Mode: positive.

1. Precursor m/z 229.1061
[68.997,5] C3HO2+ (loss of C8H16O3)
[83.048,21] C5H7O+ (loss of C6H10O4)
[91.053,5] C7H7+ (loss of C4H10O5)
[93.070,4]
[105.069,4]
[109.026,5]
[109.064,6] C7H9O+ (loss of C4H8O4)
[111.078,4]
[123.079,10] C8H11O+ (loss of C3H6O4)
[133.064,4]
[137.058,7]
[139.037,9]
[151.074,21] C9H11O2+ (loss of C2H6O3)
[154.061,4]
[155.071,4]
[157.048,100] C7H9O4+ (loss of C4H8O)
[158.052,6]
[161.057,4]
[179.068,5]
[182.054,4]
[193.084,13] C11H13O3+ (loss of 2 H2O)
[229.106,14] C11H17O5+ (precursor)
Which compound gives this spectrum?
C11H17O5+; most likely C11H16O5 as [M+H]+. No structure assigned. Elutes at 2.6 min.
Possible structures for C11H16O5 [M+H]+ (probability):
  CCC(C)(O)c1oc(=O)cc(OC)c1CO (in silico) 0.15
  something else 0.85

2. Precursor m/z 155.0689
[72.936,6]
[79.052,8]
[81.069,19] C6H9+ (loss of C2H2O3)
[83.012,16] C4H3O2+ (loss of C4H8O)
[94.040,4] C6H6O+•
[95.084,4]
[99.081,5] C6H11O+ (loss of C2O2)
[101.022,5] C4H5O3+ (loss of C4H6)
[105.042,6]
[109.064,19] C7H9O+ (loss of CH2O2)
[111.044,5] C6H7O2+ (loss of C2H4O)
[155.069,100] C8H11O3+ (precursor)
What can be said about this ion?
C8H11O3+; most likely C8H10O3 as [M+H]+. No structure assigned. Likely class: Pyrans. Elutes at 2.6 min.
Possible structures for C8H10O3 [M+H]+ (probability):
  4-hydroxy-3,5,6-trimethyl-2H-pyran-2-one, Cc1oc(=O)c(C)c(O)c1C 0.30
  3-hydroxy-2,5,6-trimethylpyran-4-one, Cc1oc(C)c(O)c(=O)c1C 0.06
  Marilactone, CCc1cc(O)c(C)c(=O)o1 0.04
  something else 0.60

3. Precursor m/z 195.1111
[91.052,14]
[95.049,5] C6H7O+ (loss of C4H8N2O)
[107.061,10] C6H7N2+ (loss of C4H8O2)
[109.075,4] C6H9N2+ (loss of C4H6O2)
[117.065,4]
[120.078,4]
[121.076,16] C7H9N2+ (loss of C3H6O2)
[122.082,36] C7H10N2+•
[123.090,38] C7H11N2+ (loss of C3H4O2)
[133.075,4] C8H9N2+ (loss of C2H6O2)
[134.085,4]
[135.092,7] C8H11N2+ (loss of C2H4O2)
[136.097,12]
[137.061,4]
[138.067,6]
[147.089,4]
[149.106,100] C9H13N2+ (loss of CH2O2)
[150.028,4]
[150.110,10]
[166.057,5]
[177.103,4]
[195.113,4] C10H15N2O2+ (precursor)
Annotation?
C10H15N2O2+; most likely C10H14N2O2 as [M+H]+. No structure assigned. Likely class: Diazines. Elutes at 2.6 min.
Possible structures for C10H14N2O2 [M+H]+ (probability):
  4-(5,6-dimethylpyrazin-2-yl)butanoic acid, Cc1ncc(CCCC(=O)O)nc1C 0.10
  Cc1cnc(C)c(CCCC(=O)O)n1 (in silico) 0.07
  Cc1cnc(CCCC(=O)O)c(C)n1 (in silico) 0.04
  something else 0.79

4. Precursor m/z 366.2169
[98.095,5] C6H12N+
[110.095,5] C7H12N+
[134.096,2] C9H12N+
[158.095,3]
[195.104,3] C14H13N+•
[196.107,2] C9H14N3O2+ (loss of C13H14)
[208.110,6] C15H14N+ (loss of C7H14N2O2)
[209.070,10] C13H9N2O+ (loss of C9H19NO)
[223.122,3] C15H15N2+ (loss of C7H13NO2)
[236.091,3]
[251.117,23] C16H15N2O+ (loss of C6H13NO)
[252.118,4]
[290.174,2]
[291.183,2] C20H23N2+ (loss of C2H5NO2)
[303.184,3] C21H23N2+ (loss of CH5NO2)
[305.199,9] C21H25N2+ (loss of CH3NO2)
[306.201,3]
[319.180,2] C21H23N2O+ (loss of CH5NO)
[320.214,4] C21H26N3+ (loss of CH2O2)
[348.207,18] C22H26N3O+ (loss of H2O)
[349.210,5]
[366.217,100] C22H28N3O2+ (precursor)
What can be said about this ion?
C22H28N3O2+; most likely C22H27N3O2 as [M+H]+. No structure assigned. Elutes at 2.7 min.

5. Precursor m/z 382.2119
[196.101,21]
[197.112,13]
[209.080,13] C9H11N3O3+•
[211.124,42] C14H15N2+ (loss of C8H13NO3)
[221.164,16] C13H21N2O+ (loss of C9H7NO2)
[239.120,9]
[286.145,10] C17H20NO3+ (loss of C5H8N2)
[287.153,9] C20H19N2+ (loss of C2H9NO3)
[291.185,9] C20H23N2+ (loss of C2H5NO3)
[295.135,19] C22H17N+•
[296.139,10] C17H18N3O2+ (loss of C5H10O)
[304.159,8]
[318.197,34] C21H24N3+ (loss of CH2O2 + H2O)
[319.181,40] C21H23N2O+ (loss of CH5NO2)
[320.183,12]
[335.166,8]
[336.207,47] C21H26N3O+ (loss of CH2O2)
[337.204,9]
[354.219,25] C21H28N3O2+ (loss of CO)
[364.201,41] C22H26N3O2+ (loss of H2O)
[380.196,44]
[382.213,100] C22H28N3O3+ (precursor)
What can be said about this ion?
C22H28N3O3+; most likely C22H27N3O3 as [M+H]+. No structure assigned. Elutes at 2.8 min.

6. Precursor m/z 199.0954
[79.053,13] C6H7+ (loss of C4H8O4)
[91.053,35] C7H7+ (loss of C3H8O4)
[93.068,15]
[95.011,12]
[95.083,12]
[105.069,10] C8H9+ (loss of C2H6O4)
[107.049,11] C7H7O+ (loss of C3H8O3)
[107.084,17]
[111.080,9] C7H11O+ (loss of C3H4O3)
[122.071,11] C8H10O+•
[123.078,13]
[124.049,10]
[125.058,28] C7H9O2+ (loss of C3H6O2)
[125.095,10] C8H13O+ (loss of C2H2O3)
[127.038,100] C6H7O3+ (loss of C4H8O)
[128.042,17]
[139.075,44] C8H11O2+ (loss of C2H4O2)
[153.090,38] C9H13O2+ (loss of CH2O2)
[169.049,36] C8H9O4+ (loss of C2H6)
[170.056,62] C8H10O4+•
[171.060,16]
[199.096,39] C10H15O4+ (precursor)
What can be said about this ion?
C10H15O4+; most likely C10H14O4 as [M+H]+. No structure assigned. Elutes at 2.8 min.
Possible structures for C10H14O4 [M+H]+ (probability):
  CCC(C)(O)c1cc(OC)cc(=O)o1 (in silico) 0.13
  something else 0.87

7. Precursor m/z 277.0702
[111.007,7] C5H3O3+ (loss of C9H10O3)
[123.043,98]
[124.046,7]
[145.063,7]
[147.044,12] C9H7O2+ (loss of C5H6O4)
[151.036,8]
[161.058,16]
[163.074,13] C10H11O2+ (loss of C4H2O4)
[165.054,14] C9H9O3+ (loss of C5H4O3)
[176.044,12]
[185.058,9] C12H9O2+ (loss of C2H4O4)
[189.053,23] C11H9O3+ (loss of C3H4O3)
[190.061,100] C11H10O3+•
[191.068,58]
[192.074,6]
[193.048,19] C10H9O4+ (loss of C4H4O2)
[213.055,8] C13H9O3+ (loss of CH2O2 + H2O)
[217.050,19] C12H9O4+ (loss of C2H4O2)
[231.063,12]
[235.060,14] C12H11O5+ (loss of C2H2O)
[259.060,75] C14H11O5+ (loss of H2O)
[260.062,10]
Identity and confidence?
C14H13O6+; most likely C14H12O6 as [M+H]+. No structure assigned. Elutes at 2.8 min.

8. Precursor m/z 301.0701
[165.086,2]
[189.053,100] C11H9O3+ (loss of C5H4O3)
[190.057,12]
[217.048,78] C12H9O4+ (loss of C4H4O2)
[218.052,10]
[239.154,2]
[241.049,2]
[243.028,4]
[283.058,3]
Annotation?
Composition C16H13O6+; not identified further. Elutes at 2.9 min.

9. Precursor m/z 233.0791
[115.055,3]
[121.063,2]
[125.057,2]
[131.083,3]
[144.056,4]
[151.038,17] C8H7O3+ (loss of C5H6O)
[159.102,3]
[161.059,3]
[175.070,2]
[176.045,3]
[177.052,9]
[178.054,2]
[190.061,18] C11H10O3+•
[191.068,100] C11H11O3+ (loss of C2H2O)
[192.074,10]
[233.079,10] C13H13O4+ (precursor)
What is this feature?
C13H13O4+; most likely C13H12O4 as [M+H]+. No structure assigned. Likely class: Benzopyrans. Elutes at 3.1 min.
Possible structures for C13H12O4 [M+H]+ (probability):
  Aloesone, CC(=O)Cc1cc(=O)c2c(C)cc(O)cc2o1 0.22
  2-acetonyl-5-hydroxy-7-methyl chromone, CC(=O)Cc1cc(=O)c2c(O)cc(C)cc2o1 0.06
  something else 0.72

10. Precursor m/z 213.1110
[81.034,4]
[83.048,9]
[93.069,3]
[107.083,4]
[109.027,5]
[121.064,5] C8H9O+ (loss of C3H8O3)
[122.069,3]
[123.043,3]
[125.092,3]
[136.086,5]
[138.065,12]
[139.038,14] C7H7O3+ (loss of C4H10O)
[139.074,17] C8H11O2+ (loss of C3H6O2)
[139.109,3]
[141.053,100] C7H9O3+ (loss of C4H8O)
[142.058,4]
[151.111,4]
[153.089,13]
[169.048,6]
[183.062,7]
[184.072,27] C9H12O4+•
[213.111,49] C11H17O4+ (precursor)
What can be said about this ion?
C11H17O4+; most likely C11H16O4 as [M+H]+. No structure assigned. Likely class: Pyrans. Elutes at 3.1 min.
Possible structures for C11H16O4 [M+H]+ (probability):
  CCC(C)(O)c1cc(OC)c(C)c(=O)o1 (in silico) 0.08
  CCC(C)(O)c1oc(=O)cc(OC)c1C (in silico) 0.03
  something else 0.89

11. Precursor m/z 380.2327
[98.095,11]
[110.095,12]
[158.095,6] C11H12N+
[170.095,6] C12H12N+
[181.075,4] C12H9N2+ (loss of C11H21NO2)
[195.103,6] C14H13N+•
[208.110,11] C15H14N+ (loss of C8H16N2O2)
[209.070,26] C13H9N2O+ (loss of C10H21NO)
[210.073,4]
[223.121,6] C15H15N2+ (loss of C8H15NO2)
[236.093,5]
[237.100,4] C15H13N2O+ (loss of C8H17NO)
[251.117,51] C16H15N2O+ (loss of C7H15NO)
[252.120,9]
[290.176,4]
[305.200,21] C21H25N2+ (loss of C2H5NO2)
[306.204,5]
[319.180,4] C21H23N2O+ (loss of C2H7NO)
[320.211,7] C21H26N3+ (loss of C2H4O2)
[348.206,59] C22H26N3O+ (loss of CH4O)
[349.210,13]
[380.233,100] C23H30N3O2+ (precursor)
What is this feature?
C23H30N3O2+; most likely C23H29N3O2 as [M+H]+. No structure assigned. Elutes at 3.2 min.

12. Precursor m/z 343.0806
[173.060,4]
[191.068,2]
[201.054,5] C12H9O3+ (loss of C6H6O4)
[229.049,33] C13H9O4+ (loss of C5H6O3)
[230.050,4]
[233.081,4]
[247.059,4] C13H11O5+ (loss of C5H4O2)
[257.044,100] C14H9O5+ (loss of C4H6O2)
[258.045,15]
[285.038,43] C15H9O6+ (loss of C3H6O)
[286.041,8]
[301.073,3]
What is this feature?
C18H15O7+; most likely C18H14O7 as [M+H]+. No structure assigned. Elutes at 3.2 min.

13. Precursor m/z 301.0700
[123.077,2]
[145.063,2]
[163.073,7]
[173.058,12]
[174.064,3]
[175.076,2]
[176.047,9]
[187.073,7]
[190.061,4]
[191.069,80]
[192.073,11]
[197.061,7] C13H9O2+ (loss of C3H4O4)
[200.046,3]
[215.069,26] C13H11O3+ (loss of C3H2O3)
[217.048,11] C12H9O4+ (loss of C4H4O2)
[227.067,2]
[233.079,100]
[234.083,15]
[258.054,3]
[259.058,14] C14H11O5+ (loss of C2H2O)
[283.060,3]
[301.069,25] C16H13O6+ (precursor)
Annotation?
Composition C16H13O6+; not identified further. Elutes at 3.2 min.

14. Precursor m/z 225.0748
[83.048,100] C5H7O+ (loss of C6H6O4)
[91.053,23] C7H7+ (loss of C4H6O5)
[92.996,21]
[105.042,13]
[109.064,18] C7H9O+ (loss of C4H4O4)
[119.047,14]
[123.041,11]
[123.079,29]
[125.022,94] C6H5O3+ (loss of C5H8O2)
[137.058,18]
[139.074,18] C8H11O2+ (loss of C3H2O3)
[143.032,20] C6H7O4+ (loss of C5H6O)
[147.042,15]
[151.037,13]
[151.074,21] C9H11O2+ (loss of C2H2O3)
[155.068,13]
[165.053,79] C9H9O3+ (loss of C2H4O2)
[169.012,23] C7H5O5+ (loss of C4H8)
[175.038,20] C10H7O3+ (loss of CH6O2)
[179.069,22] C10H11O3+ (loss of CH2O2)
[207.064,18] C11H11O4+ (loss of H2O)
[225.074,14] C11H13O5+ (precursor)
Best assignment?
C11H13O5+; most likely C11H12O5 as [M+H]+. No structure assigned. Elutes at 3.3 min.

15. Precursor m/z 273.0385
[161.059,3]
[189.053,2]
[199.038,38] C12H7O3+ (loss of C2H2O3)
[200.042,6]
[217.048,6] C12H9O4+ (loss of C2O2)
[227.034,3]
[245.044,100] C13H9O5+ (loss of CO)
[246.047,11]
What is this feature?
Tentative composition C14H9O6+. Elutes at 3.3 min.

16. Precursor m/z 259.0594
[115.053,2]
[143.048,5] C10H7O+ (loss of C4H4O4)
[145.064,2]
[161.058,24] C10H9O2+ (loss of C4H2O3)
[162.061,3]
[171.043,5] C11H7O2+ (loss of C3H4O3)
[175.074,9] C11H11O2+ (loss of C3O3)
[176.046,2]
[185.058,5] C12H9O2+ (loss of C2H2O3)
[189.054,4] C11H9O3+ (loss of C3H2O2)
[190.086,3]
[191.070,3]
[203.070,5] C12H11O3+ (loss of C2O2)
[217.049,100] C12H9O4+ (loss of C2H2O)
[218.052,10]
[259.060,21] C14H11O5+ (precursor)
Best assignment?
C14H11O5+; most likely C14H10O5 as [M+H]+. No structure assigned. Elutes at 3.4 min.
Possible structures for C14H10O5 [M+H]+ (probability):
  8,10-dihydroxy-5-methylbenzo[h]chromene-2,4-dione, Cc1cc2cc(O)cc(O)c2c2c1C(=O)CC(=O)O2 0.30
  something else 0.70

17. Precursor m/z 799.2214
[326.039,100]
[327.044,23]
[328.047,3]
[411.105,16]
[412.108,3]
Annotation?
Composition C40H40NaO16+; not identified further. Elutes at 3.6 min.
Possible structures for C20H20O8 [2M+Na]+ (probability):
  Isomer of aurantionone, COc1c(O)c2c3c(c(C)cc(O)c3c1O)C(=O)C(O)(C(C)(C)C(C)=O)C2=O 0.06
  COc1c(O)c2c3c(c(O)cc(C)c3c1O)C(=O)C(O)(C(C)(C)C(C)=O)C2=O 0.04
  something else 0.90

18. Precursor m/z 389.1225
[232.032,5]
[259.058,4]
[260.030,6]
[261.037,5] C13H9O6+ (loss of C7H12O2)
[273.111,2]
[275.053,58] C14H11O6+ (loss of C6H10O2)
[276.057,7]
[285.040,9] C15H9O6+ (loss of C5H12O2)
[286.046,32] C15H10O6+•
[287.053,8] C15H11O6+ (loss of C5H10O2)
[289.033,5] C14H9O7+ (loss of C6H12O)
[290.040,53] C14H10O7+•
[291.044,9]
[301.104,8] C17H17O5+ (loss of C3H4O3)
[303.049,23] C15H11O7+ (loss of C5H10O)
[304.057,24] C15H12O7+•
[305.064,100] C15H13O7+ (loss of C5H8O)
[306.067,15]
[311.092,4]
[314.081,4]
[329.100,17] C18H17O6+ (loss of C2H4O2)
[330.098,3]
Identity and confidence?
C20H21O8+; most likely C20H20O8 as [M+H]+. No structure assigned. Elutes at 3.6 min.
Possible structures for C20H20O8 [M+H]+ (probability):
  COc1c(O)c2c3c(c(O)cc(C)c3c1O)C(=O)C(O)(C(C)(C)C(C)=O)C2=O 0.14
  Isomer of aurantionone, COc1c(O)c2c3c(c(C)cc(O)c3c1O)C(=O)C(O)(C(C)(C)C(C)=O)C2=O 0.14
  peniciherqueinone, COc1c(O)c2c3c(c1O)C(=O)C1(O)C(=C3C(C)=C(O)C2=O)OC(C)C1(C)C 0.04
  something else 0.68

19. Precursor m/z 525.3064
[72.079,2]
[120.079,100]
[121.083,10]
[132.099,7]
[179.070,4]
[219.148,38] C13H19N2O+
[220.154,3]
[233.164,11] C14H21N2O+
[247.142,17] C14H19N2O2+
[248.147,4]
[265.150,3]
[267.148,22] C17H19N2O+
[268.151,4]
[279.170,40] C15H23N2O3+
[280.174,7]
[295.142,9] C18H19N2O2+
What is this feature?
C29H41N4O5+; most likely C29H40N4O5 as [M+H]+. No structure assigned. Likely class: Polypeptides. Elutes at 3.8 min.

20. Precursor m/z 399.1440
[91.052,8]
[109.100,9]
[123.040,12]
[137.058,12]
[146.057,12]
[147.042,79]
[148.046,16]
[209.077,10]
[255.063,17] C15H11O4+ (loss of C7H12O3)
[257.044,10] C14H9O5+ (loss of C8H14O2)
[292.108,13] C19H16O3+•
[297.109,20] C18H17O4+ (loss of C4H6O3)
[301.076,11]
[311.128,100] C19H19O4+ (loss of C3H4O3)
[312.131,25]
[313.110,14]
[323.114,15] C16H19O7+ (loss of C6H4)
[339.119,14] C20H19O5+ (loss of C2H4O2)
[353.138,64] C21H21O5+ (loss of CH2O2)
[354.141,12]
[381.134,30] C22H21O6+ (loss of H2O)
[382.138,10]
Which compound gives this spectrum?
Composition C22H23O7+; not identified further. Elutes at 3.8 min.

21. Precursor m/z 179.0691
[77.038,10] C6H5+ (loss of C4H6O3)
[79.053,18] C6H7+ (loss of C4H4O3)
[80.055,3]
[83.012,3]
[91.053,3]
[95.050,4]
[103.053,32] C8H7+ (loss of C2H4O3)
[104.061,3]
[105.043,19]
[105.069,49] C8H9+ (loss of C2H2O3)
[106.072,3]
[115.052,9]
[118.041,4]
[123.079,3]
[131.047,5]
[133.063,30] C9H9O+ (loss of CH2O2)
[134.067,3]
[159.043,2]
[161.059,100] C10H9O2+ (loss of H2O)
[162.062,14]
[179.069,8] C10H11O3+ (precursor)
Best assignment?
C10H11O3+; most likely C10H10O3 as [M+H]+. No structure assigned. Elutes at 3.9 min.

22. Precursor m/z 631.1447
[275.054,100] C14H11O6+
[276.058,23]
[301.033,90] C15H9O7+
[302.036,13]
[313.107,11] C18H17O5+
[363.085,28] C21H15O6+
[364.088,12]
[487.065,14] C26H15O10+ (loss of C7H12O3)
[499.064,13] C27H15O10+ (loss of C6H12O3)
[515.061,46] C27H15O11+ (loss of C6H12O2)
[516.066,18]
[517.076,22] C27H17O11+ (loss of C6H10O2)
[543.055,43] C28H15O12+ (loss of C5H12O)
[544.059,17]
[567.130,30] C32H23O10+ (loss of CH2O2 + H2O)
[568.130,10]
[577.114,18] C33H21O10+ (loss of 3 H2O)
[585.140,15] C32H25O11+ (loss of CH2O2)
[595.124,74] C33H23O11+ (loss of 2 H2O)
[596.127,38] C33H24O11+•
[613.134,71] C33H25O12+ (loss of H2O)
[614.140,31]
Which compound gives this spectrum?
C33H27O13+; most likely C33H26O13 as [M+H]+. No structure assigned. Elutes at 4.0 min.

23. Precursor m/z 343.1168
[213.054,2] C13H9O3+ (loss of C6H10O3)
[233.043,3] C12H9O5+ (loss of C7H10O)
[259.059,7] C14H11O5+ (loss of C5H8O)
[275.054,1]
[287.054,54] C15H11O6+ (loss of C4H8)
[288.058,8]
[289.060,1]
[301.070,23] C16H13O6+ (loss of C3H6)
[302.074,4]
[343.117,100] C19H19O6+ (precursor)
Identity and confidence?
C19H19O6+; most likely C19H18O6 as [M+H]+. No structure assigned. Elutes at 4.0 min.
Possible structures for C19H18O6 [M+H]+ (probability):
  C=CC(C)(C)c1c(O)c2c3c(c(O)cc(C)c3c1O)C(O)=C(O)C2=O 0.19
  1,4,6-Trihydroxy-5-methoxy-7-prenylxanthone, COc1c(O)c(CC=C(C)C)cc2c(=O)c3c(O)ccc(O)c3oc12 0.07
  Umbilicaxanthone A, COc1cc(CC=C(C)C)c(O)c2c(=O)c3cc(O)cc(O)c3oc12 0.07
  something else 0.67

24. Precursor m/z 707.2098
[275.053,6]
[295.020,6] C14H8NaO6+
[296.029,4]
[297.037,100]
[298.040,13]
[365.099,74]
[366.103,13]
[573.062,4]
[641.126,2]
Annotation?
Composition C38H36NaO12+; not identified further. Elutes at 4.1 min.

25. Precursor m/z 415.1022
[243.065,12] C14H11O4+ (loss of C7H8O5)
[257.079,24] C15H13O4+ (loss of C6H6O5)
[271.060,31] C15H11O5+ (loss of C6H8O4)
[285.075,93] C16H13O5+ (loss of C5H6O4)
[286.079,19]
[289.071,100] C15H13O6+ (loss of C6H6O3)
[290.073,14]
[295.059,17] C17H11O5+ (loss of C4H8O4)
[309.075,34] C18H13O5+ (loss of C3H6O4)
[313.070,94] C17H13O6+ (loss of C4H6O3)
[314.075,18]
[323.093,9] C19H15O5+ (loss of C2H4O4)
[333.076,21] C20H13O5+ (loss of CH6O4)
[337.070,31] C19H13O6+ (loss of C2H6O3)
[351.087,51] C20H15O6+ (loss of CH2O2 + H2O)
[352.090,12]
[355.080,23] C19H15O7+ (loss of C2H4O2)
[369.098,12] C20H17O7+ (loss of CH2O2)
[379.082,77] C21H15O7+ (loss of 2 H2O)
[380.085,19]
[397.092,51] C21H17O8+ (loss of H2O)
[398.094,10]
Which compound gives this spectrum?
C21H19O9+; most likely C21H18O9 as [M+H]+. No structure assigned. Likely class: Naphthalenes. Elutes at 4.3 min.
Possible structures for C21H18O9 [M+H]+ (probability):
  COc1cc(O)c2c(O)c3c(cc2c1)CC1(O)CC(=O)C(C(C)=O)=C(O)C1(O)C3=O 0.32
  COC1C(=O)C(C(C)=O)C(=O)C2(O)C(=O)c3c(cc4cc(O)cc(O)c4c3O)CC12 0.06
  something else 0.62

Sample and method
Organism or sample type: Penicillium janczewskii
Instrument: impact HD
Preparation in this study: Fungi grown on Cheerios-based solid medium, extracted, and analysed by LC-MS/MS on a Bruker impact HD QTOF.
Medium: Cheerios-based medium
Material: fungal culture extract
Project: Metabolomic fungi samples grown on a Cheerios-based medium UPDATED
